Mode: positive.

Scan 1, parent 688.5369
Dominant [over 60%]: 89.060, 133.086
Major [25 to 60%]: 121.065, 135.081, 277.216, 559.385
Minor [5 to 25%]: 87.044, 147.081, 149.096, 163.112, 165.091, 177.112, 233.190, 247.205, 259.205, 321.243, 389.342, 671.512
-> Ion C38H74NO9+, likely [M+NH4]+ of C38H70O9; structure open. (p = 0.94). Observed at 363 s.
Assigned peaks: m/z 87.044 C4H7O2+; m/z 121.065 C8H9O+; m/z 135.081 C9H11O+; m/z 147.081 C10H11O+; m/z 149.096 C10H13O+; m/z 163.112 C11H15O+; m/z 165.091 C10H13O2+; m/z 233.190 C16H25O+; m/z 247.205 C17H27O+; m/z 259.205 C18H27O+; m/z 277.216 C18H29O2+; m/z 321.243 C20H33O3+; m/z 559.385 C30H55O9+; m/z 671.512 C38H71O9+ (loss of NH3)
Ranked candidates for C38H70O9 [M+NH4]+: 0.07 CCCCCCCCOCCOCCOCCOCCOCCOCCOCCOCCOc1ccc(CCCCCCCC)cc1; 0.05 CC(C)(C)CC(C)(C)c1ccc(OCCOCCOCCOCCOCCOCCOCCOCCO)c(C(C)(C)CC(C)(C)C)c1 (in silico); 0.88 none of these

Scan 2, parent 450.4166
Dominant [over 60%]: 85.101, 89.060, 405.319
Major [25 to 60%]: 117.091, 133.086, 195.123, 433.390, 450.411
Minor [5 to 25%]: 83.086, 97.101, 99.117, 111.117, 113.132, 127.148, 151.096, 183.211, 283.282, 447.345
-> Ion C25H56NO5+, likely [M+NH4]+ of C25H52O5; structure open. (p = 0.97). Observed at 367 s.
Assigned peaks: m/z 83.086 C6H11+; m/z 85.101 C6H13+; m/z 97.101 C7H13+; m/z 99.117 C7H15+; m/z 111.117 C8H15+; m/z 113.132 C8H17+; m/z 117.091 C6H13O2+; m/z 127.148 C9H19+; m/z 151.096 C6H15O4+; m/z 183.211 C13H27+; m/z 195.123 C8H19O5+; m/z 433.390 C25H53O5+ (loss of NH3); m/z 450.411 C25H56NO5+ precursor

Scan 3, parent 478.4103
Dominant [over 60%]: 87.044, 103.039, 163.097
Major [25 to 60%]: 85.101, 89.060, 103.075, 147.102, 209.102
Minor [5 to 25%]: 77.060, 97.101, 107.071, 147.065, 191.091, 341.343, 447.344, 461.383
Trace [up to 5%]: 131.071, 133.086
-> Ion C26H56NO6+, likely [M+NH4]+ of C26H52O6; structure open. (p = 0.99). Observed at 368 s.
Assigned peaks: m/z 77.060 C3H9O2+; m/z 85.101 C6H13+; m/z 87.044 C4H7O2+; m/z 97.101 C7H13+; m/z 103.039 C4H7O3+; m/z 103.075 C5H11O2+; m/z 107.071 C4H11O3+; m/z 131.071 C6H11O3+; m/z 147.065 C6H11O4+; m/z 147.102 C7H15O3+; m/z 163.097 C7H15O4+; m/z 191.091 C8H15O5+; m/z 209.102 C8H17O6+; m/z 341.343 C22H45O2+; m/z 461.383 C26H53O6+ (loss of NH3)
Ranked candidates for C26H52O6 [M+NH4]+: 0.23 2-[2-[2-(2-octadecoxyethoxy)ethoxy]ethoxy]acetic acid, CCCCCCCCCCCCCCCCCCOCCOCCOCCOCC(=O)O; 0.77 none of these

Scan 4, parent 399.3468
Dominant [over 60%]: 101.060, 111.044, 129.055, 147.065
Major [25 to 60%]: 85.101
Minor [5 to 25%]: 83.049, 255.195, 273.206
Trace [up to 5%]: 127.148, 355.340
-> Ion C24H47O4+, likely [M+H]+ of C24H46O4; structure open. Likely class: Fatty Acyls. (p = 0.99). Observed at 371 s.
Assigned peaks: m/z 83.049 C5H7O+; m/z 85.101 C6H13+; m/z 101.060 C5H9O2+; m/z 111.044 C6H7O2+; m/z 129.055 C6H9O3+; m/z 147.065 C6H11O4+; m/z 255.195 C15H27O3+; m/z 273.206 C15H29O4+
Ranked candidates for C24H46O4 [M+H]+: 0.20 bis(7-methyloctyl) hexanedioate, CC(C)CCCCCCOC(=O)CCCCC(=O)OCCCCCCC(C)C; 0.04 dinonyl hexanedioate, CCCCCCCCCOC(=O)CCCCC(=O)OCCCCCCCCC; 0.76 none of these

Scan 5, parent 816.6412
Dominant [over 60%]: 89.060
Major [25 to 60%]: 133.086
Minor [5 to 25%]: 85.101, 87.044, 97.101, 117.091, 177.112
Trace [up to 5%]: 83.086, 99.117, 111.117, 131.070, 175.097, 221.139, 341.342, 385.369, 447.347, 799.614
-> Ion C42H90NO13+, likely [M+NH4]+ of C42H86O13; structure open. Likely class: Organooxygen compounds. (p = 0.97). Observed at 373 s.
Assigned peaks: m/z 83.086 C6H11+; m/z 85.101 C6H13+; m/z 87.044 C4H7O2+; m/z 89.060 C4H9O2+; m/z 97.101 C7H13+; m/z 111.117 C8H15+; m/z 117.091 C6H13O2+; m/z 133.086 C6H13O3+; m/z 177.112 C8H17O4+; m/z 341.342 C22H45O2+
Ranked candidates for C42H86O13 [M+NH4]+: 0.30 CCCCCCCCCCCCCCCCCCOCCOCCOCCOCCOCCOCCOCCOCCOCCOCCOCCOCCO; 0.70 none of these

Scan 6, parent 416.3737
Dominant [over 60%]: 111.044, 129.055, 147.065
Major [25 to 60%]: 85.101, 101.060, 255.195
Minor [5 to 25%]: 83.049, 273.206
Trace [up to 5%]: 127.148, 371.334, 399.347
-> The ion is C24H50NO4+. Likely class: Fatty Acyls. (p = 1.00). Observed at 373 s.
Assigned peaks: m/z 83.049 C5H7O+; m/z 85.101 C6H13+; m/z 101.060 C5H9O2+; m/z 111.044 C6H7O2+; m/z 129.055 C6H9O3+; m/z 147.065 C6H11O4+; m/z 273.206 C15H29O4+; m/z 399.347 C24H47O4+ (loss of NH3)

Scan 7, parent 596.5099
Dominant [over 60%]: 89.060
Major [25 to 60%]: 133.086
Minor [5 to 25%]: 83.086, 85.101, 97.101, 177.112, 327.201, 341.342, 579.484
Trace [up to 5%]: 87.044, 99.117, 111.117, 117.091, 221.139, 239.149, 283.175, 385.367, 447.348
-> Ion C32H70NO8+, likely [M+NH4]+ of C32H66O8; structure open. Likely class: Organooxygen compounds. (p = 0.97). Observed at 375 s.
Assigned peaks: m/z 83.086 C6H11+; m/z 85.101 C6H13+; m/z 87.044 C4H7O2+; m/z 97.101 C7H13+; m/z 111.117 C8H15+; m/z 117.091 C6H13O2+; m/z 327.201 C14H31O8+; m/z 579.484 C32H67O8+ (loss of NH3)
Ranked candidates for C32H66O8 [M+NH4]+: 0.51 CCCCCCCCCCCCCCCCCCOCCOCCOCCOCCOCCOCCOCCO; 0.49 none of these

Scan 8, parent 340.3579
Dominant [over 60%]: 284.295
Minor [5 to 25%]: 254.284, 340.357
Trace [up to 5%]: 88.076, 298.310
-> Ion C22H46NO+, likely [M+H]+ of C22H45NO; structure open. (p = 0.71). Observed at 376 s.
Assigned peaks: m/z 254.284 C17H36N+ (loss of C5H10O); m/z 284.295 C18H38NO+ (loss of C4H8); m/z 298.310 C19H40NO+ (loss of C3H6); m/z 340.357 C22H46NO+ precursor
Ranked candidates for C22H45NO [M+H]+: 0.14 N-butyloctadecanamide, CCCCCCCCCCCCCCCCCC(=O)NCCCC; 0.86 none of these

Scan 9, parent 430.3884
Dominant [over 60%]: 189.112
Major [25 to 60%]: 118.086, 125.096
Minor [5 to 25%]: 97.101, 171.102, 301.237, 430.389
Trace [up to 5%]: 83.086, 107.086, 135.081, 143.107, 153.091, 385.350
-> The ion is C25H52NO4+. Likely class: Fatty Acyls. (p = 0.98). Observed at 380 s.
Assigned peaks: m/z 97.101 C7H13+; m/z 107.086 C8H11+; m/z 125.096 C8H13O+; m/z 171.102 C9H15O3+; m/z 189.112 C9H17O4+; m/z 301.237 C17H33O4+; m/z 430.389 C25H52NO4+ precursor

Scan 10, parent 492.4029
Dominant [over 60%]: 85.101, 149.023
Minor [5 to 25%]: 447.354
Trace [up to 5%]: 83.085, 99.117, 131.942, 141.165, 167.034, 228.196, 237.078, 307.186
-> Ion C30H54NO4+, likely [M+NH4]+ of C30H50O4; structure open. Likely class: Benzene and substituted derivatives. (p = 0.94). Observed at 384 s.
Assigned peaks: m/z 85.101 C6H13+; m/z 149.023 C8H5O3+; m/z 228.196 C13H26NO2+
Ranked candidates for C30H50O4 [M+NH4]+: 0.04 Diundecyl phthalate, CCCCCCCCCCCOC(=O)c1ccccc1C(=O)OCCCCCCCCCCC; 0.03 bis(9-methyldecyl) benzene-1,4-dicarboxylate, CC(C)CCCCCCCCOC(=O)c1ccc(C(=O)OCCCCCCCCC(C)C)cc1; 0.03 CCCCCCCCCCCCOC(=O)c1ccc(C(=O)OCCCCCCCCCC)cc1 (in silico); 0.90 none of these

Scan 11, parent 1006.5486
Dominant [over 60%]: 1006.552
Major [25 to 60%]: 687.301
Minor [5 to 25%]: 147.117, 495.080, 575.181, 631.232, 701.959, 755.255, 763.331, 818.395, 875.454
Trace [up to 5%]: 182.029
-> Not annotated. Observed at 386 s.

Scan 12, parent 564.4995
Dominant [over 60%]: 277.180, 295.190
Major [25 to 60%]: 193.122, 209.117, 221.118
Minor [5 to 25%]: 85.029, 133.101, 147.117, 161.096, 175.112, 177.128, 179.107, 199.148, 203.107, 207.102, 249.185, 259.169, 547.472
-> Ion C35H66NO4+, likely [M+NH4]+ of C35H62O4; structure open. (p = 0.98). Observed at 394 s.
Assigned peaks: m/z 85.029 C4H5O2+; m/z 133.101 C10H13+; m/z 147.117 C11H15+; m/z 161.096 C11H13O+; m/z 175.112 C12H15O+; m/z 177.128 C12H17O+; m/z 179.107 C11H15O2+; m/z 193.122 C12H17O2+; m/z 199.148 C15H19+; m/z 203.107 C13H15O2+; m/z 207.102 C12H15O3+; m/z 209.117 C12H17O3+; m/z 221.118 C13H17O3+; m/z 249.185 C16H25O2+; m/z 259.169 C17H23O2+; m/z 277.180 C17H25O3+; m/z 295.190 C17H27O4+; m/z 547.472 C35H63O4+ (loss of NH3)

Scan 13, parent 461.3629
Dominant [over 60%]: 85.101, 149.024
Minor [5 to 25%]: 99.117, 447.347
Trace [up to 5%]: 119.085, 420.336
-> Ion C29H49O4+, likely [M+H]+ of C29H48O4; structure open. (p = 0.96). Observed at 395 s.
Assigned peaks: m/z 85.101 C6H13+; m/z 99.117 C7H15+; m/z 119.085 C9H11+; m/z 149.024 C8H5O3+; m/z 447.347 C28H47O4+ (loss of CH2)

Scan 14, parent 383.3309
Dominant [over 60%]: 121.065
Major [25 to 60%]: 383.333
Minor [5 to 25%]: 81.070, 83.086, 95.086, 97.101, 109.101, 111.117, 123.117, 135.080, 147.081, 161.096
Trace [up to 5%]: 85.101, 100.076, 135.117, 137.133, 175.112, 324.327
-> The ion is C27H43O+. (p = 0.93). Observed at 398 s.
Assigned peaks: m/z 81.070 C6H9+; m/z 83.086 C6H11+; m/z 95.086 C7H11+; m/z 97.101 C7H13+; m/z 109.101 C8H13+; m/z 111.117 C8H15+; m/z 121.065 C8H9O+; m/z 123.117 C9H15+; m/z 135.080 C9H11O+; m/z 147.081 C10H11O+; m/z 161.096 C11H13O+; m/z 383.333 C27H43O+ precursor

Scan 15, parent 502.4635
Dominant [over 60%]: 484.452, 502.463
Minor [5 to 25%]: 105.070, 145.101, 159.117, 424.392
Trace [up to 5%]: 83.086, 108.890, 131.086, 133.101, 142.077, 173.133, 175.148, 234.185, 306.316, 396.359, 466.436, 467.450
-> Ion C33H60NO2+, likely [M+H]+ of C33H59NO2; structure open. (p = 0.89). Observed at 403 s.
Assigned peaks: m/z 105.070 C8H9+; m/z 133.101 C10H13+; m/z 145.101 C11H13+; m/z 159.117 C12H15+; m/z 175.148 C13H19+; m/z 306.316 C21H40N+; m/z 424.392 C30H50N+ (loss of C3H10O2); m/z 484.452 C33H58NO+ (loss of H2O); m/z 502.463 C33H60NO2+ precursor
Ranked candidates for C33H59NO2 [M+H]+: 0.18 CCCCCCCCCCCCCNCC1(O)CCC2(C)C(CCC3C4CCC(=O)C4(C)CCC32)C1; 0.04 OC(CC1CCCC(CC(O)(C2CCCCC2)C2CCCCC2)N1)(C1CCCCC1)C1CCCCC1; 0.78 none of these

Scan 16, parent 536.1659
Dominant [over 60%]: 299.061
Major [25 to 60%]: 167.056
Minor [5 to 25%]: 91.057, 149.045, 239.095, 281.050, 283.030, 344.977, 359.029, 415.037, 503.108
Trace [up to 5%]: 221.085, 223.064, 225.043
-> Unknown. Observed at 412 s.

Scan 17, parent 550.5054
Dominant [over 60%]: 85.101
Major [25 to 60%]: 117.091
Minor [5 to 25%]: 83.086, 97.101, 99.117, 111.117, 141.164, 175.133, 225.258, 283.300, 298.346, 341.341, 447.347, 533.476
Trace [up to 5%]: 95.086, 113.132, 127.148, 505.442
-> Ion C31H68NO6+, likely [M+NH4]+ of C31H64O6; structure open. Likely class: Organooxygen compounds. (p = 0.94). Observed at 413 s.
Assigned peaks: m/z 83.086 C6H11+; m/z 85.101 C6H13+; m/z 97.101 C7H13+; m/z 99.117 C7H15+; m/z 111.117 C8H15+; m/z 117.091 C6H13O2+; m/z 141.164 C10H21+; m/z 175.133 C9H19O3+; m/z 225.258 C16H33+; m/z 283.300 C19H39O+; m/z 298.346 C20H44N+; m/z 533.476 C31H65O6+ (loss of NH3)
Ranked candidates for C31H64O6 [M+NH4]+: 0.19 CCCCCCCCCCCCCCCCOCC(C)OCC(C)OCC(C)OCC(C)OCC(C)O (in silico); 0.81 none of these

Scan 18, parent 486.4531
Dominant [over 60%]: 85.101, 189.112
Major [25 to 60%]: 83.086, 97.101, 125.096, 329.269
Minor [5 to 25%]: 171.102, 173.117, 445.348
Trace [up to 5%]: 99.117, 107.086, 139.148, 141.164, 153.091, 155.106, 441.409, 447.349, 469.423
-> Ion C29H60NO4+, likely [M+NH4]+ of C29H56O4; structure open. Likely class: Fatty Acyls. (p = 0.99). Observed at 419 s.
Assigned peaks: m/z 83.086 C6H11+; m/z 85.101 C6H13+; m/z 97.101 C7H13+; m/z 99.117 C7H15+; m/z 125.096 C8H13O+; m/z 139.148 C10H19+; m/z 155.106 C9H15O2+; m/z 171.102 C9H15O3+; m/z 173.117 C9H17O3+; m/z 189.112 C9H17O4+; m/z 329.269 C19H37O4+; m/z 469.423 C29H57O4+ (loss of NH3)
Ranked candidates for C29H56O4 [M+NH4]+: 0.18 bis(8-methylnonyl) nonanedioate, CC(C)CCCCCCCOC(=O)CCCCCCCC(=O)OCCCCCCCC(C)C; 0.08 bis(3,7-dimethyloctyl) nonanedioate, CC(C)CCCC(C)CCOC(=O)CCCCCCCC(=O)OCCC(C)CCCC(C)C; 0.04 didecyl nonanedioate, CCCCCCCCCCOC(=O)CCCCCCCC(=O)OCCCCCCCCCC; 0.70 none of these

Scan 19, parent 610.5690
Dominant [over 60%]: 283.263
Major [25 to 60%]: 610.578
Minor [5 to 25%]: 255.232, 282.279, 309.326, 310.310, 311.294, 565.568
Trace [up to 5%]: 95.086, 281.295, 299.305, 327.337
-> Unassigned. Observed at 437 s.

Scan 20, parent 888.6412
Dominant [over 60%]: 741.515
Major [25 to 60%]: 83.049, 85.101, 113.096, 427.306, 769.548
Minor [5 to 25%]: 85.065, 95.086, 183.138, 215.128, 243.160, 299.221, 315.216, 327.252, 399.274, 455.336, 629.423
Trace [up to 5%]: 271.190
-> Ion C48H90NO13+, likely [M+NH4]+ of C48H86O13; structure open. Likely class: Carboxylic acids and derivatives. (p = 0.97). Observed at 440 s.
Assigned peaks: m/z 83.049 C5H7O+; m/z 85.065 C5H9O+; m/z 85.101 C6H13+; m/z 95.086 C7H11+; m/z 113.096 C7H13O+; m/z 183.138 C11H19O2+; m/z 215.128 C11H19O4+; m/z 243.160 C13H23O4+; m/z 299.221 C17H31O4+; m/z 315.216 C17H31O5+; m/z 327.252 C19H35O4+; m/z 399.274 C22H39O6+; m/z 427.306 C24H43O6+; m/z 455.336 C26H47O6+; m/z 629.423 C34H61O10+; m/z 741.515 C41H73O11+; m/z 769.548 C43H77O11+

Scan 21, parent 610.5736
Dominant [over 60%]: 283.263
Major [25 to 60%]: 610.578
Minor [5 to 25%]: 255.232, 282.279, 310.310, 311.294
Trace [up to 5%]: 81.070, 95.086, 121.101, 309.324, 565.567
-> The ion is C38H76NO4+. (p = 0.95). Observed at 442 s.
Assigned peaks: m/z 255.232 C16H31O2+; m/z 282.279 C18H36NO+; m/z 283.263 C18H35O2+; m/z 310.310 C20H40NO+; m/z 311.294 C20H39O2+; m/z 610.578 C38H76NO4+ precursor
Ranked candidates for C38H76NO4 [M]+: 0.18 bis(2-hexadecanoyloxyethyl)-dimethylazanium, CCCCCCCCCCCCCCCC(=O)OCC[N+](C)(C)CCOC(=O)CCCCCCCCCCCCCCC; 0.82 none of these

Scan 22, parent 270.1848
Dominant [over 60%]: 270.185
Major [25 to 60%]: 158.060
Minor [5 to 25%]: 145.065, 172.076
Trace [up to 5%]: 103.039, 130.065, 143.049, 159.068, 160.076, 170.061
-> Ion C18H24NO+, likely [M+H]+ of C18H23NO; structure open. (p = 0.71). Observed at 448 s.
Assigned peaks: m/z 130.065 C9H8N+; m/z 143.049 C10H7O+; m/z 145.065 C10H9O+; m/z 158.060 C10H8NO+; m/z 160.076 C10H10NO+; m/z 170.061 C11H8NO+; m/z 172.076 C11H10NO+ (loss of C7H14); m/z 270.185 C18H24NO+ precursor

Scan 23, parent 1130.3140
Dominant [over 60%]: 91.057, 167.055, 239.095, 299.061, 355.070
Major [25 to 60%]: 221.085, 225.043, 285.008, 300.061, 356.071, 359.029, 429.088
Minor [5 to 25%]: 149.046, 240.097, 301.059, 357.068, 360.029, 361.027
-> Unknown. Observed at 455 s.

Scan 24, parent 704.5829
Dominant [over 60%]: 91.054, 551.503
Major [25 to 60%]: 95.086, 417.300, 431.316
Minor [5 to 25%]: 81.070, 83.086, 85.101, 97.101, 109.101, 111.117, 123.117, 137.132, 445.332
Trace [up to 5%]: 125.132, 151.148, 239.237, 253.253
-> Ion C43H78NO6+, likely [M+NH4]+ of C43H74O6; structure open. Likely class: Glycerolipids. (p = 0.98). Observed at 457 s.
Assigned peaks: m/z 81.070 C6H9+; m/z 83.086 C6H11+; m/z 85.101 C6H13+; m/z 91.054 C7H7+; m/z 95.086 C7H11+; m/z 97.101 C7H13+; m/z 109.101 C8H13+; m/z 111.117 C8H15+; m/z 123.117 C9H15+; m/z 137.132 C10H17+; m/z 417.300 C26H41O4+; m/z 431.316 C27H43O4+; m/z 445.332 C28H45O4+; m/z 551.503 C35H67O4+
Ranked candidates for C43H74O6 [M+NH4]+: 0.29 CCCCCCCCCCCCCCCC(=O)OCC(COC(=O)CCCCCCCCCCCCCCC)OC(=O)Cc1ccccc1; 0.09 CCCCCCCCCCCCCCCC(=O)OCC(COC(=O)Cc1ccccc1)OC(=O)CCCCCCCCCCCCCCC (in silico); 0.62 none of these

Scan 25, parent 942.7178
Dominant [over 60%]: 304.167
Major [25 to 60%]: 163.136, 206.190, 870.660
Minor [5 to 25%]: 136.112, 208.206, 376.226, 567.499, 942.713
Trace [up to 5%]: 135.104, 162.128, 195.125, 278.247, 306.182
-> Not annotated. Observed at 458 s.

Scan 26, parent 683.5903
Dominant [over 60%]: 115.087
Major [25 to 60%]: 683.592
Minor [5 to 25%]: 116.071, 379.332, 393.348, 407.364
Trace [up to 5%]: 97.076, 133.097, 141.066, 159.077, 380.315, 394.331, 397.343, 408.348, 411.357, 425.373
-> Ion C40H79N2O6+, likely [M+H]+ of C40H78N2O6; structure open. Likely class: Carboxylic acids and derivatives. (p = 0.97). Observed at 461 s.
Assigned peaks: m/z 115.087 C5H11N2O+; m/z 116.071 C5H10NO2+; m/z 379.332 C23H43N2O2+; m/z 393.348 C24H45N2O2+; m/z 397.343 C23H45N2O3+; m/z 407.364 C25H47N2O2+; m/z 411.357 C24H47N2O3+; m/z 425.373 C25H49N2O3+; m/z 683.592 C40H79N2O6+ precursor

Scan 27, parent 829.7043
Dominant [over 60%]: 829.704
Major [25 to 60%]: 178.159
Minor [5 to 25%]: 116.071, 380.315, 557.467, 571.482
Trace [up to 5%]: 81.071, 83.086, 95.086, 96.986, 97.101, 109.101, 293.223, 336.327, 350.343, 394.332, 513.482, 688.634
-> Unassigned. Observed at 461 s.

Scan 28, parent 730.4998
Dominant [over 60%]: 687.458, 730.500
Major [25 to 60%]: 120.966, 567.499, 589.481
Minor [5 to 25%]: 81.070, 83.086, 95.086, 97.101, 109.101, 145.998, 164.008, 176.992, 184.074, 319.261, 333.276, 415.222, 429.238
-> The ion is C37H74NNaO9P+. Likely class: Glycerophospholipids. (p = 0.93). Observed at 463 s.
Assigned peaks: m/z 81.070 C6H9+; m/z 83.086 C6H11+; m/z 95.086 C7H11+; m/z 97.101 C7H13+; m/z 109.101 C8H13+; m/z 145.998 C2H6NNaO3P+; m/z 164.008 C2H8NNaO4P+; m/z 176.992 C3H7NaO5P+; m/z 319.261 C19H36NaO2+; m/z 333.276 C20H38NaO2+; m/z 415.222 C19H37NaO6P+; m/z 429.238 C20H39NaO6P+; m/z 589.481 C35H66NaO5+; m/z 687.458 C35H69NaO9P+ (loss of C2H5N); m/z 730.500 C37H74NNaO9P+ precursor

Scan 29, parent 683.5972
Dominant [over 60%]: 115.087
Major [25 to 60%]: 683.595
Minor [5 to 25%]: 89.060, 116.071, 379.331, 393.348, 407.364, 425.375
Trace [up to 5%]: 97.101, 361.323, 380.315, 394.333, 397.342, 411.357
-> Ion C40H79N2O6+, likely [M+H]+ of C40H78N2O6; structure open. Likely class: Carboxylic acids and derivatives. (p = 0.97). Observed at 465 s.
Assigned peaks: m/z 115.087 C5H11N2O+; m/z 116.071 C5H10NO2+; m/z 379.331 C23H43N2O2+; m/z 393.348 C24H45N2O2+; m/z 394.333 C24H44NO3+; m/z 397.342 C23H45N2O3+; m/z 407.364 C25H47N2O2+; m/z 411.357 C24H47N2O3+; m/z 425.375 C25H49N2O3+; m/z 683.595 C40H79N2O6+ precursor

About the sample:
Sample origin: Amycolatopsis
Acquired on: Q-Exactive
Preparation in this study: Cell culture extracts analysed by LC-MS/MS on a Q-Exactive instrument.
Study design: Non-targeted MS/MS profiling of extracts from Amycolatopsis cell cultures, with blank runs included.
Method: Q-Exactive LC-MS/MS
Material: cell culture extract
Title: Amycolatopsis Extracts
Keywords: Amycolatopsis, LC-MS/MS, extracts
